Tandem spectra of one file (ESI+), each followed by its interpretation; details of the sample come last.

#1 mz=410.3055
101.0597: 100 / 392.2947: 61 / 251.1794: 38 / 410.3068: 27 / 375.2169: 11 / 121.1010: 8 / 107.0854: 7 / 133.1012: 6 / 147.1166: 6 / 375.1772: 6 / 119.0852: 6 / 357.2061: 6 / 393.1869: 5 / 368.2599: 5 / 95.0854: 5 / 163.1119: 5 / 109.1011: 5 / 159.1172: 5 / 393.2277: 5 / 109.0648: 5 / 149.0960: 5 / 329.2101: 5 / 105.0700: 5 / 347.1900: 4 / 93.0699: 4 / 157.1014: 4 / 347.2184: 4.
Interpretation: The ion is C27H40NO2+. Estimated probability 0.99. RT 9.2 min.
Peak formulas, by exact mass: 93.0699: C7H9+; 95.0854: C7H11+; 101.0597: C5H9O2+; 105.0700: C8H9+; 107.0854: C8H11+; 109.0648: C7H9O+; 109.1011: C8H13+; 119.0852: C9H11+; 121.1010: C9H13+; 133.1012: C10H13+; 147.1166: C11H15+; 149.0960: C10H13O+; 157.1014: C12H13+; 159.1172: C12H15+; 163.1119: C11H15O+; 251.1794: C19H23+; 392.2947: C27H38NO+; 410.3068: precursor

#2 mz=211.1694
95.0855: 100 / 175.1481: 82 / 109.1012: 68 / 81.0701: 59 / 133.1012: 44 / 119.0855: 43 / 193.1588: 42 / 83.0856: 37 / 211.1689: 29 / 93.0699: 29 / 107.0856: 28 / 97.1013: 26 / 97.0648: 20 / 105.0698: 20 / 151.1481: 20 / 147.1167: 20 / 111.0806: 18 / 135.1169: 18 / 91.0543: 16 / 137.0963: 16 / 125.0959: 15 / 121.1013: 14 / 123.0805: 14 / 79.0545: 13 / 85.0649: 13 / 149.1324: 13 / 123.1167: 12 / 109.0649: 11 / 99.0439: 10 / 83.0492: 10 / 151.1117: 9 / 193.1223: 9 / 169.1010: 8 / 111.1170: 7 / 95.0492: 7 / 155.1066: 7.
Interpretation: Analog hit: 3-hydroxylauric acid | CCCCCCCCCC(O)CC(=O)O | [M+H-H2O]+ | delta +12.0000 | +C. That gives C13H23O2+. The scaffold is a hypothesis. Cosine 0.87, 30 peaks. RT 9.4 min.
Peak formulas, by exact mass: 79.0545: C6H7+; 81.0701: C6H9+; 83.0492: C5H7O+; 83.0856: C6H11+; 85.0649: C5H9O+; 91.0543: C7H7+; 93.0699: C7H9+; 95.0492: C6H7O+; 95.0855: C7H11+; 97.0648: C6H9O+; 97.1013: C7H13+; 99.0439: C5H7O2+; 105.0698: C8H9+; 107.0856: C8H11+; 109.0649: C7H9O+; 109.1012: C8H13+; 111.0806: C7H11O+; 111.1170: C8H15+; 121.1013: C9H13+; 123.0805: C8H11O+; 123.1167: C9H15+; 125.0959: C8H13O+; 133.1012: C10H13+; 135.1169: C10H15+; 137.0963: C9H13O+; 147.1167: C11H15+; 149.1324: C11H17+; 151.1117: C10H15O+; 151.1481: C11H19+; 155.1066: C9H15O2+; 175.1481: C13H19+; 193.1588: C13H21O+; 211.1689: precursor

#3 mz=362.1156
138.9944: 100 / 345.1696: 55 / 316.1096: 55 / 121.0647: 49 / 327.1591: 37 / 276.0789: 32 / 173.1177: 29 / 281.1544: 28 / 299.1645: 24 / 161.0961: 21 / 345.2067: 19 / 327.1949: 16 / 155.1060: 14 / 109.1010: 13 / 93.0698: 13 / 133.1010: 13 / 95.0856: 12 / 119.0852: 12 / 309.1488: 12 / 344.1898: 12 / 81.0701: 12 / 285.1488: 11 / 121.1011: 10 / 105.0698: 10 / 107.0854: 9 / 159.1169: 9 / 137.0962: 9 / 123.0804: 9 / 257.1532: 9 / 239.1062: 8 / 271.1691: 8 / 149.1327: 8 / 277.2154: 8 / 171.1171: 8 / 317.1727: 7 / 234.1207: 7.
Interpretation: [M+H]+ of C19H20ClNO4: bezafibrate, CC(C)(Oc1ccc(CCNC(=O)c2ccc(Cl)cc2)cc1)C(=O)O, or an isomer much like it. Estimated probability 0.99. RT 8.8 min.
Structure candidates for C19H20ClNO4 [M+H]+, most likely first: 0.31 bezafibrate, CC(C)(Oc1ccc(CCNC(=O)c2ccc(Cl)cc2)cc1)C(=O)O; 0.69 not listed
Peak formulas, by exact mass: 81.0701: C6H9+; 93.0698: C7H9+; 95.0856: C7H11+; 105.0698: C8H9+; 107.0854: C8H11+; 109.1010: C8H13+; 119.0852: C9H11+; 121.0647: C8H9O+; 121.1011: C9H13+; 123.0804: C8H11O+; 133.1010: C10H13+; 137.0962: C9H13O+; 138.9944: C7H4ClO+; 149.1327: C11H17+; 155.1060: C9H15O2+; 159.1169: C12H15+; 161.0961: C11H13O+; 171.1171: C13H15+; 173.1177: C9H17O3+; 239.1062: C16H15O2+; 257.1532: C17H21O2+; 276.0789: C15H15ClNO2+; 281.1544: C19H21O2+; 285.1488: C18H21O3+; 316.1096: C18H19ClNO2+

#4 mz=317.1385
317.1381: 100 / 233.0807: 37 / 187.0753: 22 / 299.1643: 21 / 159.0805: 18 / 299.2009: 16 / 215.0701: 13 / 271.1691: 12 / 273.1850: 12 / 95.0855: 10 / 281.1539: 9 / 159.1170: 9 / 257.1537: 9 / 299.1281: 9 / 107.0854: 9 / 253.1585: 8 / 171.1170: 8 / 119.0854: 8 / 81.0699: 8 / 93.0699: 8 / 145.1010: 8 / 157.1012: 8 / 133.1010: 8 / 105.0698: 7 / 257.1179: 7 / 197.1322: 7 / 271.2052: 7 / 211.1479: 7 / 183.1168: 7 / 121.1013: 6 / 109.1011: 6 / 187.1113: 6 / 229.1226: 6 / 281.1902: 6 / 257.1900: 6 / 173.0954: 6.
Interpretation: The ion is C18H21O5+. Estimated probability 1.00. RT 8.8 min.
Peak formulas, by exact mass: 81.0699: C6H9+; 93.0699: C7H9+; 95.0855: C7H11+; 105.0698: C8H9+; 107.0854: C8H11+; 109.1011: C8H13+; 119.0854: C9H11+; 121.1013: C9H13+; 133.1010: C10H13+; 145.1010: C11H13+; 157.1012: C12H13+; 159.0805: C11H11O+; 159.1170: C12H15+; 171.1170: C13H15+; 173.0954: C12H13O+; 183.1168: C14H15+; 187.0753: C12H11O2+; 187.1113: C13H15O+; 197.1322: C15H17+; 211.1479: C16H19+; 215.0701: C13H11O3+; 229.1226: C15H17O2+; 233.0807: C13H13O4+; 257.1179: C16H17O3+; 299.1281: C18H19O4+; 317.1381: precursor

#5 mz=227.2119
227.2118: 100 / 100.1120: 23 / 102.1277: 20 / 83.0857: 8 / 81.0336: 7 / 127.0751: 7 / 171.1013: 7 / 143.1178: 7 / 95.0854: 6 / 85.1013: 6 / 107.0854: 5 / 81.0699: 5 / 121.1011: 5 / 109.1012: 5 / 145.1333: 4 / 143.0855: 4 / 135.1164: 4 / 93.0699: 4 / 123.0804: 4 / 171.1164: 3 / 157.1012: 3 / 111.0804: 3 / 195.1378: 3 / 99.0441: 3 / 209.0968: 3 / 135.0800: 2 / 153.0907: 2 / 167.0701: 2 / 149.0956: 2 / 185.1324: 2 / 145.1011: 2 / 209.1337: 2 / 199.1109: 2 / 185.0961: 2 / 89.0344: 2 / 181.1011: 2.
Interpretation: Likely formula C13H26N2O ([M+H]+, ion C13H27N2O+). Estimated probability 0.93. RT 9.2 min.
Peak formulas, by exact mass: 81.0336: C5H5O+; 81.0699: C6H9+; 83.0857: C6H11+; 85.1013: C6H13+; 93.0699: C7H9+; 95.0854: C7H11+; 100.1120: C6H14N+; 102.1277: C6H16N+; 107.0854: C8H11+; 109.1012: C8H13+; 111.0804: C7H11O+; 121.1011: C9H13+; 123.0804: C8H11O+; 135.1164: C10H15+; 143.1178: C7H15N2O+; 145.1333: C7H17N2O+; 227.2118: precursor

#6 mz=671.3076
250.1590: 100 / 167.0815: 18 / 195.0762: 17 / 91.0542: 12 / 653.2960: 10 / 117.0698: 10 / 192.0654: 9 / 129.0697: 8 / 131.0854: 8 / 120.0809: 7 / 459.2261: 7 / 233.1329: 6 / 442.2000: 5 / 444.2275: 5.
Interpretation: Likely formula C37H42N4O8 ([M+H]+, ion C37H43N4O8+). Estimated probability 0.93. RT 8.9 min.
Peak formulas, by exact mass: 91.0542: C7H7+; 117.0698: C9H9+; 120.0809: C8H10N+; 129.0697: C10H9+; 131.0854: C10H11+; 167.0815: C8H11N2O2+; 192.0654: C10H10NO3+; 195.0762: C9H11N2O3+; 233.1329: C18H17+; 250.1590: C18H20N+; 444.2275: C27H30N3O3+; 653.2960: C37H41N4O7+

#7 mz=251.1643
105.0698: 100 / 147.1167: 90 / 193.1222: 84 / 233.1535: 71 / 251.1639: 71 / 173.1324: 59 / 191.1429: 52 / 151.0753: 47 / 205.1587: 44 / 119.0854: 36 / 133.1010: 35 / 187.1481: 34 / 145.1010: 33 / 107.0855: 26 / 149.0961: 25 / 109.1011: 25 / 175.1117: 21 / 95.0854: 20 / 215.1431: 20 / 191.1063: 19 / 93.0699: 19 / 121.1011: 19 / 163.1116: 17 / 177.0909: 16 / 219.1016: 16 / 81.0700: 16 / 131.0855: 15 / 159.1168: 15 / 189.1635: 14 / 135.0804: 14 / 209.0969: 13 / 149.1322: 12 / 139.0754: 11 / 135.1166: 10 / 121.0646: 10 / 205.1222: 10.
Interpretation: Level 3: related to the [M+H]+ ion of parthenolide, C=C1C(=O)OC2C1CCC(C)=CCCC1(C)OC21, with +H2 (+2.0157 Da). That gives C15H22O3 ([M+H]+). Probably two more hydrogens (a reduced form); the site is not known. The formula is firmer than the structure. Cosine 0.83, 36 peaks. RT 8.9 min.
Peak formulas, by exact mass: 81.0700: C6H9+; 93.0699: C7H9+; 95.0854: C7H11+; 105.0698: C8H9+; 107.0855: C8H11+; 109.1011: C8H13+; 119.0854: C9H11+; 121.0646: C8H9O+; 121.1011: C9H13+; 131.0855: C10H11+; 133.1010: C10H13+; 135.0804: C9H11O+; 135.1166: C10H15+; 139.0754: C8H11O2+; 145.1010: C11H13+; 147.1167: C11H15+; 149.0961: C10H13O+; 149.1322: C11H17+; 151.0753: C9H11O2+; 159.1168: C12H15+; 163.1116: C11H15O+; 173.1324: C13H17+; 175.1117: C12H15O+; 177.0909: C11H13O2+; 187.1481: C14H19+; 189.1635: C14H21+; 191.1063: C12H15O2+; 191.1429: C13H19O+; 193.1222: C12H17O2+; 205.1222: C13H17O2+; 205.1587: C14H21O+; 215.1431: C15H19O+; 233.1535: C15H21O2+; 251.1639: precursor

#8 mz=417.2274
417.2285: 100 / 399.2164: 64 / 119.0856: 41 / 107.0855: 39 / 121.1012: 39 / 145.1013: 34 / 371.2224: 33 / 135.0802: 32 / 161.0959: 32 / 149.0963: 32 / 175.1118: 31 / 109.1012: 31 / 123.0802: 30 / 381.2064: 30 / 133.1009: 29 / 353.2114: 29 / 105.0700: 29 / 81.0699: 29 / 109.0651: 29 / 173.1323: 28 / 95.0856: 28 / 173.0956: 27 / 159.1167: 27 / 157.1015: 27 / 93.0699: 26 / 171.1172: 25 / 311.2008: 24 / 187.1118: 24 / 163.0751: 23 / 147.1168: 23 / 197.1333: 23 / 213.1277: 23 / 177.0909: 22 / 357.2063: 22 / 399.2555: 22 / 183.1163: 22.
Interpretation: The ion is C24H33O6+. Estimated probability 1.00. RT 9.0 min.
Peak formulas, by exact mass: 81.0699: C6H9+; 93.0699: C7H9+; 95.0856: C7H11+; 105.0700: C8H9+; 107.0855: C8H11+; 109.0651: C7H9O+; 109.1012: C8H13+; 119.0856: C9H11+; 121.1012: C9H13+; 123.0802: C8H11O+; 133.1009: C10H13+; 135.0802: C9H11O+; 145.1013: C11H13+; 147.1168: C11H15+; 149.0963: C10H13O+; 157.1015: C12H13+; 159.1167: C12H15+; 161.0959: C11H13O+; 163.0751: C10H11O2+; 171.1172: C13H15+; 173.0956: C12H13O+; 173.1323: C13H17+; 175.1118: C12H15O+; 177.0909: C11H13O2+; 183.1163: C14H15+; 187.1118: C13H15O+; 197.1333: C15H17+; 213.1277: C15H17O+; 311.2008: C21H27O2+; 353.2114: C23H29O3+; 357.2063: C22H29O4+; 371.2224: C23H31O4+; 381.2064: C24H29O4+; 399.2164: C24H31O5+; 417.2285: precursor

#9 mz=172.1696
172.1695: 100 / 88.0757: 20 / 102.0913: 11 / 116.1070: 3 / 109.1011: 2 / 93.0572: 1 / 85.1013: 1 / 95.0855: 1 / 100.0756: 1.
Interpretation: Likely formula C10H21NO ([M+H]+, ion C10H22NO+). Estimated probability 1.00. RT 9.1 min.
Structure candidates for C10H21NO [M+H]+, most likely first: 0.20 Decanamide, CCCCCCCCCC(N)=O; 0.80 not listed
Peak formulas, by exact mass: 85.1013: C6H13+; 88.0757: C4H10NO+; 95.0855: C7H11+; 100.0756: C5H10NO+; 102.0913: C5H12NO+; 109.1011: C8H13+; 116.1070: C6H14NO+; 172.1695: precursor

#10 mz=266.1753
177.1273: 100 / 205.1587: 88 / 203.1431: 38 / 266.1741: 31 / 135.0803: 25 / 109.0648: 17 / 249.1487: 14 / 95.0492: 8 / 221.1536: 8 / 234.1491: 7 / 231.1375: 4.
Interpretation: The ion is C15H24NO3+. Estimated probability 1.00. RT 8.7 min.
Peak formulas, by exact mass: 95.0492: C6H7O+; 109.0648: C7H9O+; 135.0803: C9H11O+; 177.1273: C12H17O+; 203.1431: C14H19O+; 205.1587: C14H21O+; 221.1536: C14H21O2+; 231.1375: C15H19O2+; 234.1491: C14H20NO2+; 249.1487: C15H21O3+; 266.1741: precursor

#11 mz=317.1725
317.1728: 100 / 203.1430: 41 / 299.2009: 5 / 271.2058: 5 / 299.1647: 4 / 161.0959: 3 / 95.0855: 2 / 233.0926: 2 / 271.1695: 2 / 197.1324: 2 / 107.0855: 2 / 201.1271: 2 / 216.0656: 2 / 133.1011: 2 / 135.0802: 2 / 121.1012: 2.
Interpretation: The ion is C17H26NaO4+. Another ion of the same compound would help confirm this. Estimated probability 0.96. RT 9.2 min.
Peak formulas, by exact mass: 95.0855: C7H11+; 107.0855: C8H11+; 121.1012: C9H13+; 133.1011: C10H13+; 135.0802: C9H11O+; 161.0959: C11H13O+; 197.1324: C15H17+; 201.1271: C14H17O+; 203.1430: C14H19O+; 317.1728: precursor

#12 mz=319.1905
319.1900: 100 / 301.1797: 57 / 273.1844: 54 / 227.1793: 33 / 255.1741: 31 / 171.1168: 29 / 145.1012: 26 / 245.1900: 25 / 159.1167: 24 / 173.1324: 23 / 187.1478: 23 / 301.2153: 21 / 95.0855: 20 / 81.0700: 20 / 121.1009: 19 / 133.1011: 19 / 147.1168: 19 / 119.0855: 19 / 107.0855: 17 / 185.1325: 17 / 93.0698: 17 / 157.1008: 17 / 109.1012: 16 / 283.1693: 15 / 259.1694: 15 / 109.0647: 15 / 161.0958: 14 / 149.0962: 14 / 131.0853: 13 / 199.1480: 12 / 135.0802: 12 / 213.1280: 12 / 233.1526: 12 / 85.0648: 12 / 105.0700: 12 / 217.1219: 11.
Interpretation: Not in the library, but it fragments like parthenolide (C=C1C(=O)OC2C1CCC(C)=CCCC1(C)OC21) offset by +70.0419 = +C4H6O. So [M+H]+ of C19H26O4. Treat the relationship as a lead only. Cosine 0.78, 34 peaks. RT 9.0 min.
Peak formulas, by exact mass: 81.0700: C6H9+; 93.0698: C7H9+; 95.0855: C7H11+; 105.0700: C8H9+; 107.0855: C8H11+; 109.0647: C7H9O+; 109.1012: C8H13+; 119.0855: C9H11+; 121.1009: C9H13+; 131.0853: C10H11+; 133.1011: C10H13+; 145.1012: C11H13+; 147.1168: C11H15+; 149.0962: C10H13O+; 157.1008: C12H13+; 159.1167: C12H15+; 161.0958: C11H13O+; 171.1168: C13H15+; 185.1325: C14H17+; 187.1478: C14H19+; 213.1280: C15H17O+; 217.1219: C14H17O2+; 245.1900: C17H25O+; 255.1741: C18H23O+; 259.1694: C17H23O2+; 273.1844: C18H25O2+; 283.1693: C19H23O2+; 301.1797: C19H25O3+; 319.1900: precursor

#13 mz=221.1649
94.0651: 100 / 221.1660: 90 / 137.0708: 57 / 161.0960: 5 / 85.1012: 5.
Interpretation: Likely formula C13H20N2O ([M+H]+, ion C13H21N2O+). Likely class: Benzene and substituted derivatives. Estimated probability 1.00. RT 9.1 min.
Peak formulas, by exact mass: 85.1012: C6H13+; 94.0651: C6H8N+; 137.0708: C7H9N2O+; 161.0960: C11H13O+; 221.1660: precursor

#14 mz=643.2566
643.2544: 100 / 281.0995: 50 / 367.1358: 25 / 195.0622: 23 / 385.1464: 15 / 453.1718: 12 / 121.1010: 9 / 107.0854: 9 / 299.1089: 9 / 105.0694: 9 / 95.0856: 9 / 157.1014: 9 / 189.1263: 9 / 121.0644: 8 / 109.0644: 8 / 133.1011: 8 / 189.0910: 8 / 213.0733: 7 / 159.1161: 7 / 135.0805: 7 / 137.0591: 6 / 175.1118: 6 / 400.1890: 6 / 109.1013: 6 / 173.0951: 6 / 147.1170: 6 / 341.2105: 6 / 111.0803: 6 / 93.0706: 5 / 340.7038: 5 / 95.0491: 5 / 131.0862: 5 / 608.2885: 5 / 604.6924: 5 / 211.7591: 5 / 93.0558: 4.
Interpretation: Likely formula C28H44O15 ([M+Na]+, ion C28H44NaO15+). Estimated probability 0.92. RT 8.9 min.
Structure candidates for C28H44O15 [M+Na]+, most likely first: 0.53 CC(O)CC(=O)OC(C)CC(=O)OC(C)CC(=O)OC(C)CC(=O)OC(C)CC(=O)OC(C)CC(=O)OC(C)CC(=O)O; 0.47 not listed
Peak formulas, by exact mass: 93.0706: C7H9+; 95.0491: C6H7O+; 95.0856: C7H11+; 105.0694: C8H9+; 107.0854: C8H11+; 109.0644: C7H9O+; 109.1013: C8H13+; 111.0803: C7H11O+; 121.0644: C8H9O+; 121.1010: C9H13+; 131.0862: C10H11+; 133.1011: C10H13+; 135.0805: C9H11O+; 137.0591: C8H9O2+; 147.1170: C11H15+; 157.1014: C12H13+; 159.1161: C12H15+; 173.0951: C12H13O+; 175.1118: C12H15O+; 189.0910: C12H13O2+; 195.0622: C8H12NaO4+; 213.0733: C8H14NaO5+; 281.0995: C12H18NaO6+; 341.2105: C22H29O3+; 367.1358: C16H24NaO8+; 385.1464: C16H26NaO9+; 453.1718: C20H30NaO10+; 643.2544: precursor

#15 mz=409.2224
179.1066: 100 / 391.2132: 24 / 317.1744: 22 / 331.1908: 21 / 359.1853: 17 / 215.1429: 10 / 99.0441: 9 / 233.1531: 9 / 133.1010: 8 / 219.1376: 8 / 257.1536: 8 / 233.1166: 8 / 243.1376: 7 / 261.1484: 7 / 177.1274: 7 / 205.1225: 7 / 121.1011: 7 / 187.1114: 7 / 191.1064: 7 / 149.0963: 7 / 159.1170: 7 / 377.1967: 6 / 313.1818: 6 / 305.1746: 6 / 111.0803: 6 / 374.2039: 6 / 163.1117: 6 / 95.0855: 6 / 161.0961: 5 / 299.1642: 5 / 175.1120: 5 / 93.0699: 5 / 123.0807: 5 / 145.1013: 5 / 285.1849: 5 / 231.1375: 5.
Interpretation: The ion is C22H33O7+. Estimated probability 0.93. RT 8.7 min.
Peak formulas, by exact mass: 93.0699: C7H9+; 95.0855: C7H11+; 99.0441: C5H7O2+; 111.0803: C7H11O+; 121.1011: C9H13+; 123.0807: C8H11O+; 133.1010: C10H13+; 145.1013: C11H13+; 149.0963: C10H13O+; 159.1170: C12H15+; 161.0961: C11H13O+; 163.1117: C11H15O+; 175.1120: C12H15O+; 177.1274: C12H17O+; 179.1066: C11H15O2+; 187.1114: C13H15O+; 191.1064: C12H15O2+; 205.1225: C13H17O2+; 215.1429: C15H19O+; 219.1376: C14H19O2+; 231.1375: C15H19O2+; 233.1166: C14H17O3+; 233.1531: C15H21O2+; 243.1376: C16H19O2+; 257.1536: C17H21O2+; 261.1484: C16H21O3+; 285.1849: C19H25O2+; 299.1642: C19H23O3+; 305.1746: C18H25O4+; 317.1744: C19H25O4+; 331.1908: C20H27O4+; 359.1853: C21H27O5+; 377.1967: C21H29O6+

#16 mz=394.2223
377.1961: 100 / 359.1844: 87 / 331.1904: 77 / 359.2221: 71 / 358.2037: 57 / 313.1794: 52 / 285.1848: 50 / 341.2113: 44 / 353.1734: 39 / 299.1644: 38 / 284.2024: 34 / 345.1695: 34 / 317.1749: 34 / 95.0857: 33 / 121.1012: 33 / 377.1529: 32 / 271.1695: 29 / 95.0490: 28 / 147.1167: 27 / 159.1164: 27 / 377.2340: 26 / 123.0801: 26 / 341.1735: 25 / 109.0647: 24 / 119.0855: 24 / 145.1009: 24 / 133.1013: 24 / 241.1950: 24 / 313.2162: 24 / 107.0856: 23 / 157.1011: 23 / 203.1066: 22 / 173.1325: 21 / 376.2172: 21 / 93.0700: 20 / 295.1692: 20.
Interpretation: The ion is C21H32NO6+. Estimated probability 0.96. RT 9.2 min.
Peak formulas, by exact mass: 93.0700: C7H9+; 95.0490: C6H7O+; 95.0857: C7H11+; 107.0856: C8H11+; 109.0647: C7H9O+; 119.0855: C9H11+; 121.1012: C9H13+; 123.0801: C8H11O+; 133.1013: C10H13+; 145.1009: C11H13+; 147.1167: C11H15+; 157.1011: C12H13+; 159.1164: C12H15+; 173.1325: C13H17+; 203.1066: C13H15O2+; 241.1950: C18H25+; 271.1695: C18H23O2+; 285.1848: C19H25O2+; 295.1692: C20H23O2+; 299.1644: C19H23O3+; 313.1794: C20H25O3+; 317.1749: C19H25O4+; 331.1904: C20H27O4+; 341.1735: C21H25O4+; 345.1695: C20H25O5+; 359.1844: C21H27O5+; 377.1961: C21H29O6+

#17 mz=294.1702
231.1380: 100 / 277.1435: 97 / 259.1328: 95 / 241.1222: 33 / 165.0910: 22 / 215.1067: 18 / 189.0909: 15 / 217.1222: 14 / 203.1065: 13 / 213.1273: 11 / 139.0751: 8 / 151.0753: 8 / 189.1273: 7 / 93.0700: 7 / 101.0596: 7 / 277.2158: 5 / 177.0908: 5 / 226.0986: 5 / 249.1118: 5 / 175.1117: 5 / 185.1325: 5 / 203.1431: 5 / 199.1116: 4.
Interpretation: Likely formula C16H20O4 ([M+NH4]+, ion C16H24NO4+). Estimated probability 0.99. RT 9.1 min.
Structure candidates for C16H20O4 [M+NH4]+, most likely first: 0.24 CC1=C(C)C(=O)C(CCC2(C)CCC(=O)O2)=C(C)C1=O; 0.16 CC(=CCC1=C(C)C(=O)C(C)=C(C)C1=O)CCC(=O)O; 0.60 not listed
Peak formulas, by exact mass: 93.0700: C7H9+; 101.0596: C5H9O2+; 139.0751: C8H11O2+; 151.0753: C9H11O2+; 165.0910: C10H13O2+; 175.1117: C12H15O+; 177.0908: C11H13O2+; 185.1325: C14H17+; 189.0909: C12H13O2+; 189.1273: C13H17O+; 199.1116: C14H15O+; 203.1065: C13H15O2+; 203.1431: C14H19O+; 213.1273: C15H17O+; 215.1067: C14H15O2+; 217.1222: C14H17O2+; 231.1380: C15H19O2+; 241.1222: C16H17O2+; 249.1118: C14H17O4+; 259.1328: C16H19O3+; 277.1435: C16H21O4+

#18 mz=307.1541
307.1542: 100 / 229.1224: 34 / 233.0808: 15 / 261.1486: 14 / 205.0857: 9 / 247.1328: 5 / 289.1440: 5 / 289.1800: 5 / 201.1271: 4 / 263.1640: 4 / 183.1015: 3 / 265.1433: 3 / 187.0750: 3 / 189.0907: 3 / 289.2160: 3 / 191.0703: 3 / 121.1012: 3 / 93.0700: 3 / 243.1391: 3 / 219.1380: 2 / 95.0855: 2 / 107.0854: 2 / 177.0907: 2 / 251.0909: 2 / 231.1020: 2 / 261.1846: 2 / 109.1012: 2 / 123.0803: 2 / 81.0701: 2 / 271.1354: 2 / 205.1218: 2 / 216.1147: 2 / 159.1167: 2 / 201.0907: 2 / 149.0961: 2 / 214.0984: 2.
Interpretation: Likely formula C17H22O5 ([M+H]+, ion C17H23O5+). Estimated probability 0.75. RT 8.9 min.
Peak formulas, by exact mass: 81.0701: C6H9+; 93.0700: C7H9+; 95.0855: C7H11+; 107.0854: C8H11+; 109.1012: C8H13+; 121.1012: C9H13+; 123.0803: C8H11O+; 149.0961: C10H13O+; 159.1167: C12H15+; 177.0907: C11H13O2+; 183.1015: C10H15O3+; 187.0750: C12H11O2+; 189.0907: C12H13O2+; 191.0703: C11H11O3+; 201.0907: C13H13O2+; 201.1271: C14H17O+; 205.0857: C12H13O3+; 205.1218: C13H17O2+; 219.1380: C14H19O2+; 229.1224: C15H17O2+; 231.1020: C14H15O3+; 233.0808: C13H13O4+; 247.1328: C15H19O3+; 251.0909: C13H15O5+; 261.1486: C16H21O3+; 263.1640: C16H23O3+; 265.1433: C15H21O4+; 289.1440: C17H21O4+; 307.1542: precursor

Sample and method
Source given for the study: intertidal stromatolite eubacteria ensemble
MS platform: Q Exactive
Study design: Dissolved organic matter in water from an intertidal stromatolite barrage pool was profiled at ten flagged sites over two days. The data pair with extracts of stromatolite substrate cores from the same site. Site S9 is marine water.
Setting: stromatolite barrage pool
Method: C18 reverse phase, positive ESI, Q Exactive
Material: pool water (dissolved organic matter)
Extract: methanol (100%)
Site: S1
Project: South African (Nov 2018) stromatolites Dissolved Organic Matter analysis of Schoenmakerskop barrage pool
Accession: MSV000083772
